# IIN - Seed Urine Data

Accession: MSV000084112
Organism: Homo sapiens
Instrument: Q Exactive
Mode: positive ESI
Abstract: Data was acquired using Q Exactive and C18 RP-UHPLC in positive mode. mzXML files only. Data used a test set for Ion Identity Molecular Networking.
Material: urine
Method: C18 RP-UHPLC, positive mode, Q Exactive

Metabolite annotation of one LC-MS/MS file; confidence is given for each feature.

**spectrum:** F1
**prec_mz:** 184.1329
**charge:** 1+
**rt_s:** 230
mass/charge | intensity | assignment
84.960 | 5 | 
97.101 | 3 | 
98.060 | 3 | 
100.076 | 3 | 
109.065 | 2 | 
113.964 | 3 | 
114.128 | 100 | C7H16N+ loss of C3H2O2
115.131 | 3 | 
125.107 | 9 | 
126.091 | 35 | C7H12NO+ loss of C3H6O
141.025 | 2 | 
143.118 | 5 | 
156.138 | 4 | 
181.051 | 5 | 
$$$$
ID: Composition C10H18NO2+; not identified further.
Ranked candidates for C10H19NO3 [M+H-H2O]+: 0.29 N-Acetylaminooctanoic acid, CCCCCCC(NC(C)=O)C(=O)O; 0.71 none of these

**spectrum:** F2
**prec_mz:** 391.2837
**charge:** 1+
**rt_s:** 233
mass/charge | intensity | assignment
57.070 | 10 | C4H9+
71.086 | 14 | C5H11+
81.070 | 11 | C6H9+
95.086 | 7 | C7H11+
135.117 | 11 | C10H15+
147.117 | 6 | C11H15+
149.023 | 100 | C8H5O3+
156.081 | 6 | 
161.132 | 12 | C12H17+
167.034 | 9 | C8H7O4+
179.143 | 7 | C12H19O+
309.256 | 5 | 
337.253 | 8 | C24H33O+ loss of 3 H2O
355.263 | 28 | C24H35O2+ loss of 2 H2O
$$$$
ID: Composition C24H39O4+; not identified further.

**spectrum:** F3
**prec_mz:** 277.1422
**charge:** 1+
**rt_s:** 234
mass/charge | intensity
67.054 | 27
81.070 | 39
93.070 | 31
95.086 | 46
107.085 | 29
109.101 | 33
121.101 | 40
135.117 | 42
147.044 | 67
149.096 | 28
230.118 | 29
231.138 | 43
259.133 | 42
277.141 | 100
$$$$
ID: No confident match or formula.

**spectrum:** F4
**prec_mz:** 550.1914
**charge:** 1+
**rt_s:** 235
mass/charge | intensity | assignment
85.028 | 8 | C4H5O2+
135.044 | 48 | C8H7O2+
137.060 | 26 | C8H9O2+
143.049 | 11 | C10H7O+
173.060 | 71 | C11H9O2+
175.075 | 100 | C11H11O2+
185.060 | 21 | C12H9O2+
187.075 | 29 | C12H11O2+
203.070 | 16 | C12H11O3+
205.086 | 19 | C12H13O3+
233.080 | 18 | C13H13O4+
235.096 | 14 | C13H15O4+
321.112 | 9 | C20H17O4+
339.123 | 11 | C20H19O5+
$$$$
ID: Likely formula C26H28O12 ([M+NH4]+, ion C26H32NO12+).

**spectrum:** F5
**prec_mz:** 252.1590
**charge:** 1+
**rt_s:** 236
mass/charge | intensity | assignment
85.029 | 11 | C4H5O2+ loss of C10H17NO
93.070 | 5 | C7H9+ loss of C7H13NO3
135.080 | 7 | C9H11O+ loss of C5H11NO2
148.112 | 16 | C10H14N+ loss of C4H8O3
189.127 | 5 | C13H17O+ loss of CH5NO2
190.159 | 11 | C13H20N+ loss of CH2O3
192.101 | 8 | C11H14NO2+ loss of C3H8O
193.086 | 12 | C11H13O3+ loss of C3H9N
206.154 | 62 | C13H20NO+ loss of CH2O2
211.108 | 13 | 
217.123 | 6 | C14H17O2+ loss of H2O + NH3
234.149 | 100 | C14H20NO2+ loss of H2O
235.130 | 7 | 
252.159 | 48 | precursor
$$$$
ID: Composition C14H22NO3+; not identified further.

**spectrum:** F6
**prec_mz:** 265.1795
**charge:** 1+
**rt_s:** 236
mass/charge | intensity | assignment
91.054 | 16 | C7H7+ loss of C9H18O3
93.070 | 13 | C7H9+ loss of C9H16O3
105.070 | 13 | C8H9+ loss of C8H16O3
107.085 | 14 | C8H11+ loss of C8H14O3
119.086 | 13 | C9H11+ loss of C7H14O3
130.050 | 33 | 
144.992 | 22 | 
147.081 | 18 | C10H11O+ loss of C6H14O2
163.003 | 76 | 
165.091 | 33 | C10H13O2+ loss of C6H12O
187.148 | 12 | C14H19+ loss of C2H6O3
207.101 | 100 | C12H15O3+ loss of C4H10
247.169 | 21 | C16H23O2+ loss of H2O
265.178 | 16 | precursor
$$$$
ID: Composition C16H25O3+; not identified further.

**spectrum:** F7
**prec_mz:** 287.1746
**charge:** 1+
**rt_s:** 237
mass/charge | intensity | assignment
84.081 | 64 | C5H10N+
85.028 | 4 | C4H5O2+
86.096 | 4 | C5H12N+
130.086 | 15 | C6H12NO2+ loss of C11H11N
158.096 | 70 | C11H12N+ loss of C6H11NO2
170.096 | 5 | C12H12N+ loss of C5H11NO2
187.112 | 5 | C13H15O+ loss of C4H8N2O
191.106 | 5 | C12H15O2+ loss of C5H8N2
215.107 | 6 | C14H15O2+ loss of C3H8N2
224.143 | 22 | C16H18N+ loss of CH5NO2
226.159 | 4 | C16H20N+ loss of CH3NO2
233.117 | 7 | 
242.154 | 47 | C16H20NO+ loss of CH3NO
287.175 | 100 | precursor
$$$$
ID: Composition C17H23N2O2+; not identified further.

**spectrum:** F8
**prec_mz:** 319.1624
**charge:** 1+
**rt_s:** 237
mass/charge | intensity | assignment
67.055 | 10 | C5H7+
76.022 | 13 | 
81.070 | 10 | C6H9+
84.045 | 12 | C4H6NO+
93.070 | 9 | C7H9+
95.085 | 16 | C7H11+
109.101 | 11 | C8H13+
118.032 | 17 | 
122.027 | 21 | 
130.050 | 36 | C5H8NO3+ loss of C10H16NNaO
137.096 | 15 | C9H13O+ loss of C6H11N2NaO3
146.027 | 11 | 
302.135 | 9 | C15H21NNaO4+ loss of NH3
319.162 | 100 | precursor
$$$$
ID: Composition C15H24N2NaO4+; not identified further. Another ion of the same compound would help confirm this.

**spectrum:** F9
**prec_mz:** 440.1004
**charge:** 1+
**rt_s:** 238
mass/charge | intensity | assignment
123.044 | 59 | C7H7O2+
131.049 | 8 | C9H7O+
135.044 | 51 | C8H7O2+
151.039 | 9 | C8H7O3+
157.065 | 11 | C11H9O+
161.060 | 21 | C10H9O2+
173.060 | 21 | C11H9O2+
185.060 | 12 | C12H9O2+
187.075 | 26 | C12H11O2+
203.001 | 100 | C7H7O5S+
271.027 | 7 | C11H11O6S+ loss of C8H11NO3
295.096 | 8 | C18H15O4+ loss of CH7NO5S
375.053 | 8 | C18H15O7S+ loss of CH7NO2
405.064 | 11 | C19H17O8S+ loss of H2O + NH3
$$$$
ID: Likely formula C19H18O9S ([M+NH4]+, ion C19H22NO9S+).
Ranked candidates for C19H18O9S [M+NH4]+: 0.06 O=S(=O)(O)Oc1ccc(C2OCC3C(c4ccc5c(c4)OCO5)OCC23)cc1O (in silico); 0.05 O=S(=O)(O)Oc1cc(C2OCC3C(c4ccc5c(c4)OCO5)OCC23)ccc1O (in silico); 0.89 none of these

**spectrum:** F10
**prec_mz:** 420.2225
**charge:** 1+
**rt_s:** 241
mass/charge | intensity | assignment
81.070 | 5 | C6H9+
93.070 | 6 | C7H9+
105.070 | 5 | C8H9+
111.080 | 11 | C7H11O+
131.085 | 7 | C10H11+
133.101 | 85 | C10H13+
147.117 | 5 | C11H15+
149.133 | 12 | C11H17+
163.148 | 8 | C12H19+
173.132 | 17 | C13H17+
191.143 | 70 | C13H19O+
209.154 | 100 | C13H21O2+
210.157 | 6 | 
227.164 | 26 | C13H23O3+ loss of C6H11NO6
$$$$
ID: Likely formula C19H30O9 ([M+NH4]+, ion C19H34NO9+).

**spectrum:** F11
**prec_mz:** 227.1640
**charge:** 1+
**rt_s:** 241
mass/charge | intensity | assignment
81.070 | 15 | C6H9+ loss of C7H14O3
84.960 | 20 | 
93.070 | 14 | C7H9+ loss of C6H14O3
105.070 | 11 | C8H9+ loss of C5H14O3
111.080 | 17 | C7H11O+ loss of C6H12O2
121.101 | 14 | C9H13+ loss of C4H10O3
133.101 | 100 | C10H13+ loss of C3H10O3
144.992 | 15 | 
149.132 | 16 | C11H17+ loss of C2H6O3
163.003 | 59 | 
167.070 | 14 | 
173.132 | 18 | C13H17+ loss of 3 H2O
191.143 | 35 | C13H19O+ loss of 2 H2O
209.153 | 16 | C13H21O2+ loss of H2O
$$$$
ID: Likely formula C13H22O3 ([M+H]+, ion C13H23O3+).

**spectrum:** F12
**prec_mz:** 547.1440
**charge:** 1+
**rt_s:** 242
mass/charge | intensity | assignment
81.034 | 23 | C5H5O+
135.044 | 27 | C8H7O2+
149.023 | 34 | C8H5O3+
157.065 | 8 | C11H9O+
187.076 | 8 | C12H11O2+
197.081 | 100 | C10H13O4+
198.084 | 18 | 
201.054 | 6 | C12H9O3+
203.070 | 21 | C12H11O3+
231.065 | 8 | C13H11O4+
317.081 | 5 | C20H13O4+
323.090 | 5 | C19H15O5+
335.091 | 6 | C20H15O5+
353.102 | 10 | C20H17O6+ loss of C6H10O7
$$$$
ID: Best ion formula, uncertain: C26H27O13+.
